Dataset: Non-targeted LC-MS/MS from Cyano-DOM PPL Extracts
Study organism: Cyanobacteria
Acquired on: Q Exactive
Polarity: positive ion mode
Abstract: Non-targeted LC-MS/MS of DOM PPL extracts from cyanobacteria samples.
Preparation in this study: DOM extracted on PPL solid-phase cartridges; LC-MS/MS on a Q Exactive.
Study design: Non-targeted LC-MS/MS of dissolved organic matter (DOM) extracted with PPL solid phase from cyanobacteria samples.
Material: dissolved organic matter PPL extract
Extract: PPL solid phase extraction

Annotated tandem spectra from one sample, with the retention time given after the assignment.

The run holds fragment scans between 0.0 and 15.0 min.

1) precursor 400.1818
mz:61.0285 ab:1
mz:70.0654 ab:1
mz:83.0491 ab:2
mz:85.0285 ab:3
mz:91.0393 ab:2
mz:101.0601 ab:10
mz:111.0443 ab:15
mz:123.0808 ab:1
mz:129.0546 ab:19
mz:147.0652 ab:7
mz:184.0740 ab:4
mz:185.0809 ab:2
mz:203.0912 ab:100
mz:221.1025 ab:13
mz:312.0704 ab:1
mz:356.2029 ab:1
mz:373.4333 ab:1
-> C15H30NO11+; most likely C15H26O11 as [M+NH4]+. No structure assigned. Retention 2.6 min.
Peaks: 101.0601 C5H9O2+; 111.0443 C6H7O2+; 129.0546 C6H9O3+; 147.0652 C6H11O4+; 203.0912 C9H15O5+; 221.1025 C9H17O6+

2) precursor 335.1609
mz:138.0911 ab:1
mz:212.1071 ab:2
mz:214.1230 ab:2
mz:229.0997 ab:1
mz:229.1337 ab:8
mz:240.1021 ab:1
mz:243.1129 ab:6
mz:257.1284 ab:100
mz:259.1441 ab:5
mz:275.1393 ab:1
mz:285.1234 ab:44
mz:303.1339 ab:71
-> C17H23N2O5+; most likely C17H22N2O5 as [M+H]+. No structure assigned. Retention 4.4 min.
Peaks: 229.1337 C14H17N2O+; 243.1129 C14H15N2O2+ loss of C3H8O3; 257.1284 C15H17N2O2+ loss of C2H6O3; 259.1441 C15H19N2O2+ loss of C2H4O3; 285.1234 C16H17N2O3+ loss of CH6O2; 303.1339 C16H19N2O4+ loss of CH4O

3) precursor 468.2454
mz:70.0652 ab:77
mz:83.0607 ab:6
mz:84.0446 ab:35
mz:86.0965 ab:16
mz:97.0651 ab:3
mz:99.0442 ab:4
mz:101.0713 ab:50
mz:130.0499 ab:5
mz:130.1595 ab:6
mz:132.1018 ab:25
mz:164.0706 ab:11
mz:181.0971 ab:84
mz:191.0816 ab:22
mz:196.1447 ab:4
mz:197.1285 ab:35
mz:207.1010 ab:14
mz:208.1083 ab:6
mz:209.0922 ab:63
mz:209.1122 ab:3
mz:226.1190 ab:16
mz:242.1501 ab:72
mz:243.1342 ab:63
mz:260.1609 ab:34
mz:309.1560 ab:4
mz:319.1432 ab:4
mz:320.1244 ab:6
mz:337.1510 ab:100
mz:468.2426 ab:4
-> C21H34N5O7+; most likely C21H33N5O7 as [M+H]+. No structure assigned. Retention 3.5 min.
Peaks: 70.0652 C4H8N+; 83.0607 C4H7N2+; 84.0446 C4H6NO+; 86.0965 C5H12N+; 101.0713 C4H9N2O+; 130.0499 C5H8NO3+; 130.1595 C8H20N+; 132.1018 C6H14NO2+; 164.0706 C9H10NO2+; 181.0971 C9H13N2O2+; 191.0816 C10H11N2O2+; 197.1285 C10H17N2O2+; 207.1010 C12H15O3+; 208.1083 C10H14N3O2+; 209.0922 C10H13N2O3+; 226.1190 C10H16N3O3+; 242.1501 C11H20N3O3+; 243.1342 C11H19N2O4+; 260.1609 C11H22N3O4+; 309.1560 C14H21N4O4+; 320.1244 C15H18N3O5+; 337.1510 C15H21N4O5+; 468.2426 precursor

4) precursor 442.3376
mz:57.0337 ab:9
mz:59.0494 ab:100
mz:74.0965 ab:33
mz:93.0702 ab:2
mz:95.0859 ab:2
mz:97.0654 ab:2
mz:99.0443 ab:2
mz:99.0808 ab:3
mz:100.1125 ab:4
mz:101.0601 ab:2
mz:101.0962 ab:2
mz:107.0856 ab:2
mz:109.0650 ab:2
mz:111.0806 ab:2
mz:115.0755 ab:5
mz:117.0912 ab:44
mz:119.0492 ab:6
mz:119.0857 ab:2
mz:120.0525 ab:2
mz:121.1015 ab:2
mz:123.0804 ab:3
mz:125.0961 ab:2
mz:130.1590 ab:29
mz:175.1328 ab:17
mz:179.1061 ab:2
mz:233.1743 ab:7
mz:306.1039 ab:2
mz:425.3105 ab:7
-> Composition C21H48NO8+; not identified further. Retention 5.3 min.
Peaks: 57.0337 C3H5O+; 59.0494 C3H7O+; 115.0755 C6H11O2+; 117.0912 C6H13O2+; 119.0492 C8H7O+; 175.1328 C9H19O3+; 233.1743 C12H25O4+; 425.3105 C21H45O8+ loss of NH3

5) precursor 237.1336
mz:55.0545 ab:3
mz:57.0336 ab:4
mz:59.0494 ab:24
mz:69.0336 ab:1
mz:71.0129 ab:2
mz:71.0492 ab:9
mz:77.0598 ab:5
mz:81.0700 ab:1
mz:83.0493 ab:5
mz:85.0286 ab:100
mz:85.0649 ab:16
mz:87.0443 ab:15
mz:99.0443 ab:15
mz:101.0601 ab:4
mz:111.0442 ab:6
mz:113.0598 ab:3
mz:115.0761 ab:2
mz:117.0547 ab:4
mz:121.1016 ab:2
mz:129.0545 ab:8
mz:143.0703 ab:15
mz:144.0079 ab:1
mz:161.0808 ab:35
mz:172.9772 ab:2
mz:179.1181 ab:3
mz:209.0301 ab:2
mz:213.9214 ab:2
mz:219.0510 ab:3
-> C10H21O6+; most likely C10H20O6 as [M+H]+. No structure assigned. Retention 2.1 min.
Peaks: 57.0336 C3H5O+; 59.0494 C3H7O+; 71.0492 C4H7O+; 77.0598 C3H9O2+; 83.0493 C5H7O+; 85.0286 C4H5O2+; 85.0649 C5H9O+; 87.0443 C4H7O2+; 99.0443 C5H7O2+; 111.0442 C6H7O2+; 117.0547 C5H9O3+; 129.0545 C6H9O3+; 143.0703 C7H11O3+ loss of C3H10O3; 161.0808 C7H13O4+ loss of C3H8O2

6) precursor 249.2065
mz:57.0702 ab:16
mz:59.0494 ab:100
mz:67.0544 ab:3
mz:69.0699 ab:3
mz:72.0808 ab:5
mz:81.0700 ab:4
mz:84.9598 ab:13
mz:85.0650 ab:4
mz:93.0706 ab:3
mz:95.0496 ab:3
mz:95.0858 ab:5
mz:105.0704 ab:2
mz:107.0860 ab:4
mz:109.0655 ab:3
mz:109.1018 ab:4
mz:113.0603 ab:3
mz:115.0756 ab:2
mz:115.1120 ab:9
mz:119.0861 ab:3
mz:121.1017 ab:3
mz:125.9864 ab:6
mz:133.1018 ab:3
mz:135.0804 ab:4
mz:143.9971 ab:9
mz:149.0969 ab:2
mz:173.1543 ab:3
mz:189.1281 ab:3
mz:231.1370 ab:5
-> Composition C13H29O4+; not identified further. Retention 6.1 min.
Peaks: 57.0702 C4H9+; 59.0494 C3H7O+; 81.0700 C6H9+; 95.0858 C7H11+; 107.0860 C8H11+; 115.1120 C7H15O+

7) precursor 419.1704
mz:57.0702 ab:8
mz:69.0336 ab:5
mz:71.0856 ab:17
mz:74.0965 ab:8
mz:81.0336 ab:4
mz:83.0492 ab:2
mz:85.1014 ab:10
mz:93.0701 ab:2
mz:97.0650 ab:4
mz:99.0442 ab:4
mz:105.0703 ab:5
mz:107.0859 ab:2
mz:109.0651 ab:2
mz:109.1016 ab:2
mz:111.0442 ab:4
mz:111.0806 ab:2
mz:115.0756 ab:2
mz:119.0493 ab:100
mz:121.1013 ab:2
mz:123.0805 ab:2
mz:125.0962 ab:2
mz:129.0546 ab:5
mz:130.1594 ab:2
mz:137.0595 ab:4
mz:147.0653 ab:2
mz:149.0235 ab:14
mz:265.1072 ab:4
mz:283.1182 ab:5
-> C22H27O8+; most likely C22H26O8 as [M+H]+. No structure assigned. Retention 5.2 min.
Peaks: 57.0702 C4H9+; 69.0336 C4H5O+; 71.0856 C5H11+; 85.1014 C6H13+; 105.0703 C8H9+; 111.0442 C6H7O2+; 119.0493 C8H7O+; 129.0546 C6H9O3+; 149.0235 C8H5O3+; 265.1072 C14H17O5+; 283.1182 C14H19O6+

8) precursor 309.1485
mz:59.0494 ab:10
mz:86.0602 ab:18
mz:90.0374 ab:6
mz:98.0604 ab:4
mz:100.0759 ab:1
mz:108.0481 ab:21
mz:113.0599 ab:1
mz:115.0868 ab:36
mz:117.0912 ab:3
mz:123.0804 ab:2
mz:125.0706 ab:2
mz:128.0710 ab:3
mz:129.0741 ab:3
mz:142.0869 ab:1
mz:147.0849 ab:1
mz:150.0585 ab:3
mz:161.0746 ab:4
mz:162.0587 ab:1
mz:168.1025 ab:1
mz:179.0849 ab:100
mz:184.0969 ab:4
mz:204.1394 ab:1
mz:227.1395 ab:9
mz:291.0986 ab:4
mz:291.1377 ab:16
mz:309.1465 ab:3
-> C12H25N2O5S+; most likely C12H24N2O5S as [M+H]+. No structure assigned. Class: Carboxylic acids and derivatives. Retention 2.3 min.
Peaks: 59.0494 C3H7O+; 86.0602 C4H8NO+; 90.0374 C3H8NS+; 98.0604 C5H8NO+; 108.0481 C3H10NOS+; 115.0868 C5H11N2O+; 161.0746 C6H13N2OS+; 179.0849 C6H15N2O2S+; 227.1395 C11H19N2O3+ loss of CH6O2S; 291.1377 C12H23N2O4S+ loss of H2O; 309.1465 precursor

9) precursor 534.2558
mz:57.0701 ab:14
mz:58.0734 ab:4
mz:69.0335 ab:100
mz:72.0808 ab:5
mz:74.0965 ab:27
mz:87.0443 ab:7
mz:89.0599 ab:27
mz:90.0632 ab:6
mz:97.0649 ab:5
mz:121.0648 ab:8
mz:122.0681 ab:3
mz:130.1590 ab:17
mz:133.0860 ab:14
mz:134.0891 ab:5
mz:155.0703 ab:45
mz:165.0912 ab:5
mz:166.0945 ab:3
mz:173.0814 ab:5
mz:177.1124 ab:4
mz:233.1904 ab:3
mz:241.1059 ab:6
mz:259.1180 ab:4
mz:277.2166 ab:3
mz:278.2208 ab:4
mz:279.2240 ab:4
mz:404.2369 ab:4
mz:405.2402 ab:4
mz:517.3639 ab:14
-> Composition C24H40NO12+; not identified further. Retention 7.2 min.
Peaks: 57.0701 C4H9+; 69.0335 C4H5O+; 87.0443 C4H7O2+; 89.0599 C4H9O2+; 97.0649 C6H9O+; 121.0648 C8H9O+; 133.0860 C6H13O3+; 155.0703 C8H11O3+; 165.0912 C10H13O2+; 173.0814 C8H13O4+; 177.1124 C8H17O4+; 241.1059 C12H17O5+; 259.1180 C12H19O6+

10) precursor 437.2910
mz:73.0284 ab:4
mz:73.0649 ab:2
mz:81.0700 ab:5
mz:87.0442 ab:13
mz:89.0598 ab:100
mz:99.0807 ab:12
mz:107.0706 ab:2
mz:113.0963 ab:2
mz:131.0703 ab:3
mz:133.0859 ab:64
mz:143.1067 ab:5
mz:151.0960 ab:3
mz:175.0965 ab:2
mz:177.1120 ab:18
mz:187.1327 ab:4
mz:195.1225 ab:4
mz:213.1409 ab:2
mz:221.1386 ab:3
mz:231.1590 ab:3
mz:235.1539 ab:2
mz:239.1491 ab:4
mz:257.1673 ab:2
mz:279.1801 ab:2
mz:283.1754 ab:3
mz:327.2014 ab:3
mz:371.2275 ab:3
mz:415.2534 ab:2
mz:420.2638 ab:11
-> The ion is best explained as C25H41O6+. Retention 4.4 min.
Peaks: 81.0700 C6H9+; 87.0442 C4H7O2+; 99.0807 C6H11O+; 143.1067 C8H15O2+; 187.1327 C10H19O3+; 195.1225 C8H19O5+

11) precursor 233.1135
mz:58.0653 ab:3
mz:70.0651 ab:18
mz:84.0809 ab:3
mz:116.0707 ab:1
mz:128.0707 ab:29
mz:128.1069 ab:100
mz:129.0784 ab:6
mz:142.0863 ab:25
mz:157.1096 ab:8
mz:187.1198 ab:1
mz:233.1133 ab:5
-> Ion formula probably C9H17N2O5+. Retention 1.2 min.
Candidates for C9H16N2O5 [M+H]+, with the chance of each: 4-nitrooxybutyl (2S)-pyrrolidine-2-carboxylate, O=C(OCCCCO[N+](=O)[O-])C1CCCN1 (0.10); none of these (0.90)
Peaks: 70.0651 C4H8N+; 128.0707 C6H10NO2+; 128.1069 C7H14NO+; 142.0863 C7H12NO2+ loss of C2H5NO3; 233.1133 precursor

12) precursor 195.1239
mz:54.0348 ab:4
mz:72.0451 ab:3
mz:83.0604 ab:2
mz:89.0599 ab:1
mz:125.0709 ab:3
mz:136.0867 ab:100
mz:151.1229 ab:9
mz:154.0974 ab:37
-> Composition C9H15N4O+; not identified further. Retention 1.3 min.
Peaks: 54.0348 C3H4N+; 136.0867 C7H10N3+ loss of C2H5NO; 154.0974 C7H12N3O+ loss of C2H3N

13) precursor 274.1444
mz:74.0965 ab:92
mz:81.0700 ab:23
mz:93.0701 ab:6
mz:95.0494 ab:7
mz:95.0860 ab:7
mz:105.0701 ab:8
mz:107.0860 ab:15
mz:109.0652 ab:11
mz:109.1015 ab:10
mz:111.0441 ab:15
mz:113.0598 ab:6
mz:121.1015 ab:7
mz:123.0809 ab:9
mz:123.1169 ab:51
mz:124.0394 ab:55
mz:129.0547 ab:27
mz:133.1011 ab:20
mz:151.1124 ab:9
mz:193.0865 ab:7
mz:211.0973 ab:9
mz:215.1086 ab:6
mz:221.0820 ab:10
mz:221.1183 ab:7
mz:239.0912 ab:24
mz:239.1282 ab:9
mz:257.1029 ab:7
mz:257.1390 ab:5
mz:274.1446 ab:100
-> Composition C16H20NO3+; not identified further. Retention 3.1 min.
Peaks: 74.0965 C4H12N+; 81.0700 C6H9+; 93.0701 C7H9+; 95.0494 C6H7O+; 95.0860 C7H11+; 105.0701 C8H9+; 107.0860 C8H11+; 109.0652 C7H9O+; 109.1015 C8H13+; 111.0441 C6H7O2+; 113.0598 C6H9O2+; 121.1015 C9H13+; 123.0809 C8H11O+; 123.1169 C9H15+; 124.0394 C6H6NO2+; 129.0547 C6H9O3+; 133.1011 C10H13+; 151.1124 C10H15O+; 193.0865 C11H13O3+ loss of C5H7N; 221.1183 C13H17O3+ loss of C3H3N; 274.1446 precursor

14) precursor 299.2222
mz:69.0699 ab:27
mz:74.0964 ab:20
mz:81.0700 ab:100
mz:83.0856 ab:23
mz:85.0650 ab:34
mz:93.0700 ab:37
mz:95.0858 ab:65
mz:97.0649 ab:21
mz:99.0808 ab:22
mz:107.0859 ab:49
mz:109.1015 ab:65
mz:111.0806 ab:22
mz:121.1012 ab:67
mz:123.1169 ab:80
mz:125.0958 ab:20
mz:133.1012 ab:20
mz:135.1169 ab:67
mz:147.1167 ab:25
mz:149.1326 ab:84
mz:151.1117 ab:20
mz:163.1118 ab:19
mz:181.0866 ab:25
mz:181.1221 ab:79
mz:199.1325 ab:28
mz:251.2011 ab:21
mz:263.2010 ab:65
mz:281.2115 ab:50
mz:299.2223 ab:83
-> Composition C17H31O4+; not identified further. Retention 5.8 min.
Peaks: 69.0699 C5H9+; 81.0700 C6H9+; 83.0856 C6H11+; 85.0650 C5H9O+; 93.0700 C7H9+; 95.0858 C7H11+; 97.0649 C6H9O+; 99.0808 C6H11O+; 107.0859 C8H11+; 109.1015 C8H13+; 111.0806 C7H11O+; 121.1012 C9H13+; 123.1169 C9H15+; 125.0958 C8H13O+; 133.1012 C10H13+; 135.1169 C10H15+; 147.1167 C11H15+; 149.1326 C11H17+; 151.1117 C10H15O+; 163.1118 C11H15O+; 181.1221 C11H17O2+; 199.1325 C11H19O3+; 251.2011 C16H27O2+ loss of CH4O2; 263.2010 C17H27O2+ loss of 2 H2O; 281.2115 C17H29O3+ loss of H2O; 299.2223 precursor

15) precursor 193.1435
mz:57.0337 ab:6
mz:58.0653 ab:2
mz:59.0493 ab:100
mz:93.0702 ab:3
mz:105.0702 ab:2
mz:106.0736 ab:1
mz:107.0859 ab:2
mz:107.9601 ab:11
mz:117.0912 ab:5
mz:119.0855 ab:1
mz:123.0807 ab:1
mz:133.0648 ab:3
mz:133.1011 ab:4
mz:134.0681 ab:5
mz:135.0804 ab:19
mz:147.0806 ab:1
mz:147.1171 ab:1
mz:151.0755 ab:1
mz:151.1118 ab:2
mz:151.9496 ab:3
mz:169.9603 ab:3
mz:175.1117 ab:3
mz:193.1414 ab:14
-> C9H21O4+; most likely C9H20O4 as [M+H]+. No structure assigned. Retention 3.3 min.
Candidates for C9H20O4 [M+H]+, with the chance of each: 2-[2-(2-hydroxypropoxy)propoxy]propan-1-ol, CC(O)COC(C)COC(C)CO (0.35); 3-[3-(3-hydroxypropoxy)propoxy]propan-1-ol, OCCCOCCCOCCCO (0.05); 1-[2-(2-hydroxypropoxy)propoxy]propan-2-ol, CC(O)COCC(C)OCC(C)O (0.03); none of these (0.57)
Peaks: 57.0337 C3H5O+; 59.0493 C3H7O+; 117.0912 C6H13O2+ loss of C3H8O2; 193.1414 precursor

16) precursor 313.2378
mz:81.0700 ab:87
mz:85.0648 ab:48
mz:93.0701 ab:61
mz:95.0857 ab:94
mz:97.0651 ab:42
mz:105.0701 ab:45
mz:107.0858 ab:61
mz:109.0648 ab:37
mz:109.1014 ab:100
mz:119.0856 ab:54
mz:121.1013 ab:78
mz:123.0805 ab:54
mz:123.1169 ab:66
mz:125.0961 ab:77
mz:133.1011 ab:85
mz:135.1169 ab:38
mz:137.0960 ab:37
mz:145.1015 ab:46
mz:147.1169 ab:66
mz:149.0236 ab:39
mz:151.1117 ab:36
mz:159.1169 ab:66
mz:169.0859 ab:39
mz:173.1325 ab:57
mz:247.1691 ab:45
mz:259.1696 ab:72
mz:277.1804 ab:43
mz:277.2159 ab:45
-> C18H33O4+; most likely C18H32O4 as [M+H]+. No structure assigned. Retention 4.9 min.
Peaks: 81.0700 C6H9+; 85.0648 C5H9O+; 93.0701 C7H9+; 95.0857 C7H11+; 97.0651 C6H9O+; 105.0701 C8H9+; 107.0858 C8H11+; 109.0648 C7H9O+; 109.1014 C8H13+; 119.0856 C9H11+; 121.1013 C9H13+; 123.0805 C8H11O+; 123.1169 C9H15+; 125.0961 C8H13O+; 133.1011 C10H13+; 135.1169 C10H15+; 137.0960 C9H13O+; 145.1015 C11H13+; 147.1169 C11H15+; 151.1117 C10H15O+; 159.1169 C12H15+; 169.0859 C9H13O3+; 247.1691 C16H23O2+ loss of C2H10O2; 277.2159 C18H29O2+ loss of 2 H2O

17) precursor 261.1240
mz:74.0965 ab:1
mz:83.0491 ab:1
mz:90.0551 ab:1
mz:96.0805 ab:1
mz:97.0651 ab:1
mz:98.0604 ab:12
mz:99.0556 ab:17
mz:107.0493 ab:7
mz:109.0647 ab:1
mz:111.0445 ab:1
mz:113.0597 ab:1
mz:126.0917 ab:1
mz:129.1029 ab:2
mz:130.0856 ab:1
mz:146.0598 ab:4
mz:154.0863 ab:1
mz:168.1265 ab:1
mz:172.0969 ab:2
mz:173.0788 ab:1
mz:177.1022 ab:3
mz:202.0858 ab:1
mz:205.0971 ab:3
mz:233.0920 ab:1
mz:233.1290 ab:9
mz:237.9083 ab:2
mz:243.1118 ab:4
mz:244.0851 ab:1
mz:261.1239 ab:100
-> Composition C14H17N2O3+; not identified further. Retention 2.6 min.
Peaks: 74.0965 C4H12N+; 83.0491 C5H7O+; 90.0551 C3H8NO2+; 96.0805 C6H10N+; 97.0651 C6H9O+; 98.0604 C5H8NO+; 99.0556 C4H7N2O+; 107.0493 C7H7O+; 109.0647 C7H9O+; 111.0445 C6H7O2+; 113.0597 C6H9O2+; 126.0917 C7H12NO+; 129.1029 C6H13N2O+; 130.0856 C6H12NO2+; 146.0598 C9H8NO+; 154.0863 C8H12NO2+; 172.0969 C8H14NO3+ loss of C6H3N; 177.1022 C10H13N2O+ loss of C4H4O2; 202.0858 C12H12NO2+ loss of C2H5NO; 205.0971 C11H13N2O2+ loss of C3H4O; 233.0920 C12H13N2O3+ loss of C2H4; 233.1290 C13H17N2O2+ loss of CO; 243.1118 C14H15N2O2+ loss of H2O; 261.1239 precursor

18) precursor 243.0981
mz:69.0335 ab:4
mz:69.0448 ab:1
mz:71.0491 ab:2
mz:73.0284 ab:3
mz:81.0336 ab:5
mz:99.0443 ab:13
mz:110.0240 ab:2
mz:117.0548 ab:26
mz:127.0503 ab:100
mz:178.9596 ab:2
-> Putatively Thymidine (C10H14N2O5, [M+H]+): c1(=O)nc(O)c(C)cn1C1CC(O)C(CO)O1. Retention 2.2 min.
Peaks: 69.0335 C4H5O+; 71.0491 C4H7O+; 73.0284 C3H5O2+; 81.0336 C5H5O+; 99.0443 C5H7O2+; 110.0240 C5H4NO2+; 117.0548 C5H9O3+ (piece *C1CC(O)C(CO)O1); 127.0503 C5H7N2O2+ (piece *n1cc(C)c(O)nc1=O)

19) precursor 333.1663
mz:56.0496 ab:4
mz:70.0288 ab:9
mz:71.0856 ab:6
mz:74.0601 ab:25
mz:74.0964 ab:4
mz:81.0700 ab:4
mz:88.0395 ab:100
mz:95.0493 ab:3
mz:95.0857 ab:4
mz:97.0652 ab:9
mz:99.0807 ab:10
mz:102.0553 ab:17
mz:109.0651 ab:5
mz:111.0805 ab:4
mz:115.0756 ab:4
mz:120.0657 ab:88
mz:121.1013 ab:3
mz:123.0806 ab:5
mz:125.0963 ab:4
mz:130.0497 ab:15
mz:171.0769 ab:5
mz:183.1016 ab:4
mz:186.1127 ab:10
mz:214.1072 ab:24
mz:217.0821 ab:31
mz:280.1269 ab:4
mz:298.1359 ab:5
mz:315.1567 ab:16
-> C14H25N2O7+; most likely C14H24N2O7 as [M+H]+. No structure assigned. Retention 3.7 min.
Candidates for C14H24N2O7 [M+H]+, with the chance of each: CCCCCC(=O)NC(CC(=O)O)C(=O)NC(C(=O)O)C(C)O (in silico) (0.19); none of these (0.81)
Peaks: 56.0496 C3H6N+; 70.0288 C3H4NO+; 71.0856 C5H11+; 74.0601 C3H8NO+; 74.0964 C4H12N+; 88.0395 C3H6NO2+; 95.0857 C7H11+; 97.0652 C6H9O+; 99.0807 C6H11O+; 102.0553 C4H8NO2+; 109.0651 C7H9O+; 115.0756 C6H11O2+; 120.0657 C4H10NO3+; 123.0806 C8H11O+; 130.0497 C5H8NO3+; 171.0769 C7H11N2O3+; 186.1127 C9H16NO3+; 214.1072 C10H16NO4+; 217.0821 C8H13N2O5+; 315.1567 C14H23N2O6+ loss of H2O
